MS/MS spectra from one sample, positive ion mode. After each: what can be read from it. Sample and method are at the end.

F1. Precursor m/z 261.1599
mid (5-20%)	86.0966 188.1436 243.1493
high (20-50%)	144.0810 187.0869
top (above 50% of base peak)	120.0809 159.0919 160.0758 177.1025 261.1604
Likely formula C15H20N2O2 ([M+H]+, ion C15H21N2O2+). Class: Indoles and derivatives. (p = 0.94). Retention time: 183 s.
Chance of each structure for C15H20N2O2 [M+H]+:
- CC(C)CC(=O)NCCc1c[nH]c2ccc(O)cc12 (in silico) 0.09
- CCC(C)C(=O)NCCc1c[nH]c2ccc(O)cc12 (in silico) 0.06
- C5:0 Serotonin, CCCCC(=O)NCCc1c[nH]c2ccc(O)cc12 (in silico) 0.03
- other 0.82

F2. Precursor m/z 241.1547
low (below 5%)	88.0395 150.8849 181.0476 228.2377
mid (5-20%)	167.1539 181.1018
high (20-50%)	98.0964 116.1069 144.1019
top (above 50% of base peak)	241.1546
Composition C12H21N2O3+; not identified further. Class: Carboxylic acids and derivatives. (p = 0.99). Retention time: 190 s.

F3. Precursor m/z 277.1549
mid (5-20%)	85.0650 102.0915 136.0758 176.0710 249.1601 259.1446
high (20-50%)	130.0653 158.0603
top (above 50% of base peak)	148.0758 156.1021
Likely formula C15H20N2O3 ([M+H]+, ion C15H21N2O3+). (p = 0.89). Retention time: 191 s.

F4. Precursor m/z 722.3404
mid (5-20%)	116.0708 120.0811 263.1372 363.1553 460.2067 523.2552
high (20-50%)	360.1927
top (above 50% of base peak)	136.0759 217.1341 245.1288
Likely formula C37H47N5O10 ([M+H]+, ion C37H48N5O10+). (p = 0.97). Retention time: 194 s.

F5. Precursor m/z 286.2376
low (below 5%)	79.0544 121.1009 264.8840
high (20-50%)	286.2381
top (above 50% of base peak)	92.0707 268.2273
Likely formula C16H31NO3 ([M+H]+, ion C16H32NO3+). (p = 0.74). Retention time: 194 s.

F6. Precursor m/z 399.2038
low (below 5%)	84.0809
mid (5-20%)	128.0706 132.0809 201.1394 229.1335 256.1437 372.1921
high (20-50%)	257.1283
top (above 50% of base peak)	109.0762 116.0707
Likely formula C21H26N4O4 ([M+H]+, ion C21H27N4O4+). Class: Carboxylic acids and derivatives. (p = 0.99). Retention time: 202 s.
Chance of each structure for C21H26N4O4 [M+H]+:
- N#CCN1CCCC1C(=O)NC(Cc1ccccc1)C(=O)N1CCCC1C(=O)O (in silico) 0.17
- other 0.83

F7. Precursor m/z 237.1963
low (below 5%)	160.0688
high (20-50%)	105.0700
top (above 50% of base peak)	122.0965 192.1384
Likely formula C14H24N2O ([M+H]+, ion C14H25N2O+). (p = 0.92). Retention time: 205 s.

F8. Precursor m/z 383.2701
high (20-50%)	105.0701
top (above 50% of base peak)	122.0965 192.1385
Composition C24H35N2O2+; not identified further. (p = 0.99). Retention time: 206 s.

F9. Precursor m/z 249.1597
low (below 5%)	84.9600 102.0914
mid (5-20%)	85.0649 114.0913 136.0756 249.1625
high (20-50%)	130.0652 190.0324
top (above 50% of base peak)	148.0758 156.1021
Likely formula C14H20N2O2 ([M+H]+, ion C14H21N2O2+). Class: Organooxygen compounds. (p = 0.97). Retention time: 206 s.

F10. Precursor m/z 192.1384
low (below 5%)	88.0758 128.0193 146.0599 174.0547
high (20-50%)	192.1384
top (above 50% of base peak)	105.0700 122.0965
Likely formula C12H17NO ([M+H]+, ion C12H18NO+). (p = 0.96). Retention time: 208 s.
Chance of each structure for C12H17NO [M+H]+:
- N-Phenethylisobutyramide, CC(C)C(=O)NCCc1ccccc1 0.30
- C4 0 N-Acyl 2-phenylethylamine, CCCC(=O)NCCc1ccccc1 0.17
- other 0.53

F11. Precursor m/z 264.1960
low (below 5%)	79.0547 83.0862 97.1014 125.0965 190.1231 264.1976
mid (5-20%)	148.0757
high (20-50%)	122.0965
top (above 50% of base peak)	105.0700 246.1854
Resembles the [M+H]+ spectrum of 3-hydroxydecanoyl phenethylamine (CCCCCCCC(O)CC(=O)NCCc1ccccc1, m/z 292.2271); the precursor differs by -C2H4. So [M+H]+ of C16H25NO2. Probably C2H4 fewer (chain two carbons shorter); the site is not known. Retention time: 209 s.

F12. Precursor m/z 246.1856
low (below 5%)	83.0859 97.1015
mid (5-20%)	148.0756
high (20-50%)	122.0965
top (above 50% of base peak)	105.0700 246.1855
Composition C16H24NO+; not identified further. (p = 1.00). Retention time: 209 s.

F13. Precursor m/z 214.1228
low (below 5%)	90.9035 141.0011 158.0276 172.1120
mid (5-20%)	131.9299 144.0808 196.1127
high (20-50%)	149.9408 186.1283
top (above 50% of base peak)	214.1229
Composition C14H16NO+; not identified further. (p = 0.99). Retention time: 211 s.

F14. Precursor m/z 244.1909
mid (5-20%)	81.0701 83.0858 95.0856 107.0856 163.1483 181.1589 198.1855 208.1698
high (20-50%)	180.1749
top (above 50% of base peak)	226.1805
Likely formula C13H25NO3 ([M+H]+, ion C13H26NO3+). (p = 0.99). Retention time: 222 s.
Chance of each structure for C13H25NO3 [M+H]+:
- 13-amino-13-oxotridecanoic acid, NC(=O)CCCCCCCCCCCC(=O)O (in silico) 0.21
- other 0.79

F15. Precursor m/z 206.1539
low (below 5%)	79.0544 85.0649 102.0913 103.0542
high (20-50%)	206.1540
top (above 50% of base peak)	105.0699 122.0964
Composition C13H20NO+; not identified further. Class: Fatty Acyls. (p = 1.00). Retention time: 228 s.

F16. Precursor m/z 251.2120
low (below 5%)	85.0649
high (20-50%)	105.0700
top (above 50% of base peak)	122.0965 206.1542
Composition C15H27N2O+; not identified further. (p = 0.98). Retention time: 230 s.

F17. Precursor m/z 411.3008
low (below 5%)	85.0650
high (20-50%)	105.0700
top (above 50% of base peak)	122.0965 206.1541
Likely formula C13H19NO ([2M+H]+, ion C26H39N2O2+). Class: Fatty Acyls. Another ion of the same compound would help confirm this. (p = 0.92). Retention time: 230 s.

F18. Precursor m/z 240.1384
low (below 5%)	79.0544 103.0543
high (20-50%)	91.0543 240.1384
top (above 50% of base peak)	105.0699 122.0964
Composition C16H18NO+; not identified further. Class: Benzene and substituted derivatives. (p = 1.00). Retention time: 249 s.

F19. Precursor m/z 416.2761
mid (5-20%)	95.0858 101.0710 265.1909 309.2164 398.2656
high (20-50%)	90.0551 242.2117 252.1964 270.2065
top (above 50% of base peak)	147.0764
Likely formula C20H37N3O6 ([M+H]+, ion C20H38N3O6+). Class: Carboxylic acids and derivatives. (p = 0.96). Retention time: 258 s.

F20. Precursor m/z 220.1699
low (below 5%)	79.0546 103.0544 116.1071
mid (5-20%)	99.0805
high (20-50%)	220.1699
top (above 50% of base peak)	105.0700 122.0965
Likely formula C14H21NO ([M+H]+, ion C14H22NO+). Class: Fatty Acyls. (p = 1.00). Retention time: 264 s.
Chance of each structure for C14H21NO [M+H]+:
- 3-methyl-N-(2-phenylethyl)pentanamide, CCC(C)CC(=O)NCCc1ccccc1 0.13
- Phenylethylamide 219.2, CCCCCC(=O)NCCc1ccccc1 0.09
- other 0.78

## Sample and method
Organisms in the study include: Pseudomonas, Bacillus
MS platform: Q Exactive
Study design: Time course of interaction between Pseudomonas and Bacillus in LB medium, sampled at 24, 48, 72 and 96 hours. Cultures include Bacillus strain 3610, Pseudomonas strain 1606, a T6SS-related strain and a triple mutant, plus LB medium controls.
Time: 96 hours
Strain: 3610
Medium: LB
Data set: Pseud Bac timecourse
